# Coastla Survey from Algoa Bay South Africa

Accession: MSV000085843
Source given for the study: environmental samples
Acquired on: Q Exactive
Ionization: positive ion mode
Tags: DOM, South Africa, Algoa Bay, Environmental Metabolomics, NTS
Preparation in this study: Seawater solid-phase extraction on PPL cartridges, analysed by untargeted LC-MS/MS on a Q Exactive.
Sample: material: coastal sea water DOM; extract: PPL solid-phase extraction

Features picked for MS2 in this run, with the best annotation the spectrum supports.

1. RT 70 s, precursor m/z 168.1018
81.0706 (3), 84.0814 (17, C5H10N+), 84.9602 (9), 89.0603 (5), 94.0655 (4, C6H8N+), 96.0447 (4), 98.0605 (7, C5H8NO+), 108.0812 (7, C7H10N+), 109.0285 (3), 109.0651 (7, C7H9O+), 110.0605 (3), 110.0969 (5, C7H12N+), 122.0605 (4, C7H8NO+), 124.0756 (5, C7H10NO+), 125.0836 (3), 126.0551 (43, C6H8NO2+), 126.0915 (95, C7H12NO+), 136.0759 (9, C8H10NO+), 138.0549 (3), 140.0708 (7, C7H10NO2+), 150.0546 (4), 150.0660 (2), 150.0911 (32, C9H12NO+), 150.1025 (13), 151.0756 (16, C9H11O2+), 151.0865 (2), 154.0500 (6), 168.1016 (100, C9H14NO2+ precursor)
Ion formula C9H14NO2+; adduct and structure open. Confidence 1.00.

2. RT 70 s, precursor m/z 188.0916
82.0657 (10, C5H8N+), 83.0498 (33, C5H7O+), 84.0450 (100, C4H6NO+), 85.0290 (27, C4H5O2+), 86.0606 (18, C4H8NO+), 87.0447 (6, C4H7O2+), 96.0449 (11, C5H6NO+), 97.0287 (10, C5H5O2+), 98.0605 (8, C5H8NO+), 99.0446 (5, C5H7O2+), 100.0761 (10, C5H10NO+), 110.0604 (22, C6H8NO+), 111.0444 (57, C6H7O2+), 114.0552 (9, C5H8NO2+), 124.0762 (6, C7H10NO+), 126.0551 (39, C6H8NO2+), 128.0707 (89, C6H10NO2+), 129.0548 (11, C6H9O3+), 138.0549 (6, C7H8NO2+), 140.0704 (4), 146.0812 (13, C6H12NO3+), 152.0704 (7, C8H10NO2+), 152.1435 (7), 156.0652 (5, C7H10NO3+), 170.0812 (32, C8H12NO3+), 170.1169 (5), 170.1535 (6), 188.0916 (30, C8H14NO4+ precursor)
Ion formula C8H14NO4+; adduct and structure open. Likely class: Organooxygen compounds. Possibly formed in the source. Confidence 1.00.

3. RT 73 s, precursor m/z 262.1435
83.0497 (2, C5H7O+), 84.0450 (1, C4H6NO+), 88.0760 (2, C4H10NO+), 98.0604 (1, C5H8NO+), 99.0445 (2, C5H7O2+), 109.0654 (1, C7H9O+), 110.0606 (2, C6H8NO+), 111.0444 (2, C6H7O2+), 124.0759 (1, C7H10NO+), 125.0601 (2, C7H9O2+), 125.0715 (1), 126.0551 (2, C6H8NO2+), 130.0413 (5, C9H6O+•), 146.0596 (1, C9H8NO+), 170.0808 (2, C8H12NO3+), 172.0426 (1), 173.0459 (3), 203.0814 (2), 212.0920 (2), 216.1412 (2), 217.0972 (2), 218.1170 (1, C13H16NO2+), 221.1176 (1, C13H17O3+), 244.1154 (2), 244.1357 (2), 244.1680 (2), 245.0923 (1), 262.1442 (100, C15H20NO3+ precursor)
Ion formula C15H20NO3+; adduct and structure open. Confidence 0.98.

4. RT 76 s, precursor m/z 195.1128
89.0602 (85), 93.0701 (3), 107.0702 (4), 107.0860 (4, C8H11+), 109.0649 (3), 121.0645 (3), 121.1018 (4), 128.9509 (5), 133.0861 (21), 135.0801 (5), 136.0759 (4, C8H10NO+), 137.0594 (3), 149.0957 (7), 149.1070 (3), 150.0914 (5, C9H12NO+), 151.0969 (4), 152.0707 (5, C8H10NO2+), 153.0653 (3), 153.1018 (5, C8H13N2O+), 163.0861 (3), 164.0706 (10, C9H10NO2+), 167.1173 (3), 176.9712 (3), 177.0663 (9), 177.1021 (36, C10H13N2O+), 178.0856 (7, C10H12NO2+), 178.1224 (4), 195.1123 (100, C10H15N2O2+ precursor)
Ion formula C10H15N2O2+; adduct and structure open. Confidence 0.99.

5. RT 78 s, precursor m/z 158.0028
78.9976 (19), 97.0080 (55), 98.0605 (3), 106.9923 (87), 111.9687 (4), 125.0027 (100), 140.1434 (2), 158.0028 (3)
Unassigned.

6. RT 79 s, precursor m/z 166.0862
102.0224 (3), 103.0546 (5, C8H7+), 120.0810 (100, C8H10N+), 121.0652 (4, C8H9O+), 121.0844 (5), 124.0759 (3), 131.0493 (3), 138.0548 (3), 138.0914 (9, C8H12NO+), 148.0184 (5), 148.0755 (11, C9H10NO+), 148.1119 (6), 166.0858 (42, C9H12NO2+ precursor)
Ion formula C9H12NO2+; adduct and structure open. Likely class: Carboxylic acids and derivatives. Confidence 1.00.

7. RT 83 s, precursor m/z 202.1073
75.0447 (56, C3H7O2+), 83.0498 (32, C5H7O+), 84.0450 (100, C4H6NO+), 86.0606 (17, C4H8NO+), 96.0448 (8, C5H6NO+), 97.0654 (16, C6H9O+), 98.0605 (37, C5H8NO+), 99.0445 (50, C5H7O2+), 100.0762 (16, C5H10NO+), 110.0603 (22, C6H8NO+), 111.0443 (33, C6H7O2+), 112.0762 (8, C6H10NO+), 124.0757 (21, C7H10NO+), 125.0598 (24, C7H9O2+), 126.0552 (21, C6H8NO2+), 128.0707 (29, C6H10NO2+), 128.1071 (22, C7H14NO+), 128.9512 (8), 140.0707 (31, C7H10NO2+), 142.0863 (39, C7H12NO2+), 143.0703 (17, C7H11O3+), 152.0707 (10, C8H10NO2+), 156.1382 (9), 166.0865 (8, C9H12NO2+), 170.0811 (17, C8H12NO3+), 184.0971 (14, C9H14NO3+), 184.1330 (9), 202.1071 (61, C9H16NO4+ precursor)
Ion formula C9H16NO4+; adduct and structure open. Confidence 1.00.

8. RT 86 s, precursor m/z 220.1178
82.0659 (11, C5H8N+), 83.0498 (22, C5H7O+), 84.0450 (24, C4H6NO+), 85.0287 (7, C4H5O2+), 86.0608 (11, C4H8NO+), 88.0762 (30, C4H10NO+), 96.0447 (7, C5H6NO+), 97.0286 (6, C5H5O2+), 98.0603 (8, C5H8NO+), 100.0761 (11, C5H10NO+), 110.0604 (21, C6H8NO+), 111.0443 (63, C6H7O2+), 114.0558 (9, C5H8NO2+), 116.0705 (6, C5H10NO2+), 126.0551 (41, C6H8NO2+), 126.0919 (11, C7H12NO+), 128.0708 (98, C6H10NO2+), 129.0545 (8, C6H9O3+), 132.1020 (43, C6H14NO2+), 138.0545 (6, C7H8NO2+), 146.0807 (17, C6H12NO3+), 152.0706 (11, C8H10NO2+), 156.0653 (8, C7H10NO3+), 170.0812 (100, C8H12NO3+), 188.0923 (35, C8H14NO4+), 188.1275 (6), 196.9696 (7), 202.1223 (18)
Likely formula C9H17NO5 ([M+H]+, ion C9H18NO5+). Likely class: Organooxygen compounds. Confidence 0.99.

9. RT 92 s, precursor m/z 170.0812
82.0658 (21, C5H8N+), 83.0498 (33, C5H7O+), 84.0450 (15, C4H6NO+), 86.0605 (12, C4H8NO+), 96.0448 (11, C5H6NO+), 97.0651 (6, C6H9O+), 98.0605 (12, C5H8NO+), 98.0968 (17, C6H12N+), 100.0761 (9, C5H10NO+), 110.0604 (41, C6H8NO+), 110.0968 (100), 111.0444 (67, C6H7O2+), 111.0807 (8, C7H11O+), 112.0759 (14, C6H10NO+), 124.0759 (25, C7H10NO+), 124.1119 (7), 125.0600 (13, C7H9O2+), 128.0708 (92, C6H10NO2+), 128.9708 (6), 129.0204 (24), 138.0550 (9, C7H8NO2+), 138.1024 (12), 146.9816 (7), 152.0706 (40, C8H10NO2+), 152.1067 (16), 152.1434 (15), 153.0550 (8, C8H9O3+), 170.0817 (44, C8H12NO3+ precursor)
Ion formula C8H12NO3+; adduct and structure open. Confidence 1.00.

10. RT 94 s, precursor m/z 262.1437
83.0498 (2, C5H7O+), 84.0449 (1, C4H6NO+), 98.0607 (1, C5H8NO+), 110.0604 (2, C6H8NO+), 111.0444 (2, C6H7O2+), 125.0601 (2, C7H9O2+), 125.0709 (2), 126.0551 (2, C6H8NO2+), 128.0714 (2, C6H10NO2+), 138.0550 (1, C7H8NO2+), 140.0702 (1, C7H10NO2+), 142.0500 (2, C6H8NO3+), 158.0817 (1, C7H12NO3+), 170.0812 (2, C8H12NO3+), 173.0458 (2), 181.0860 (1, C10H13O3+), 202.1236 (1, C13H16NO+), 204.1021 (1, C12H14NO2+), 212.0920 (2), 216.1018 (1, C13H14NO2+), 216.1386 (2, C14H18NO+), 217.0975 (2), 227.0902 (1), 244.1105 (3), 244.1342 (4, C15H18NO2+), 244.1674 (2), 245.0935 (2), 262.1441 (100, C15H20NO3+ precursor)
Ion formula C15H20NO3+; adduct and structure open. Confidence 0.97.

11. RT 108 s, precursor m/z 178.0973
85.0289 (6), 90.9484 (2), 94.0657 (14, C6H8N+), 113.9641 (6), 114.0917 (3), 119.0606 (90, C7H7N2+), 129.9523 (2), 131.9744 (4), 132.0808 (3), 136.0869 (100, C7H10N3+), 137.0705 (3), 150.0909 (2), 160.0755 (7), 160.1116 (4), 161.0698 (13), 178.0972 (30, C9H12N3O+ precursor)
Likely formula C9H11N3O ([M+H]+, ion C9H12N3O+). Confidence 0.93.

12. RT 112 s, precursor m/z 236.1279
113.0598 (1, C6H9O2+), 120.0811 (2, C8H10N+), 121.0762 (3), 122.0603 (1, C7H8NO+), 124.0397 (2, C6H6NO2+), 126.0552 (2, C6H8NO2+), 138.0550 (2, C7H8NO2+), 162.0912 (2, C10H12NO+), 172.0974 (1, C8H14NO3+), 172.1124 (2, C12H14N+), 174.1285 (2, C12H16N+), 176.0701 (1, C10H10NO2+), 176.1072 (2, C11H14NO+), 178.0875 (2), 190.0846 (1), 190.1232 (3, C12H16NO+), 191.0824 (2), 192.1024 (3, C11H14NO2+), 200.1071 (2, C13H14NO+), 204.1021 (1, C12H14NO2+), 212.9455 (2), 218.0826 (3), 218.0997 (2), 218.1180 (11, C13H16NO2+), 218.1545 (2), 219.0772 (2), 219.1136 (2), 236.1287 (100, C13H18NO3+ precursor)
Ion formula C13H18NO3+; adduct and structure open. Confidence 0.99.
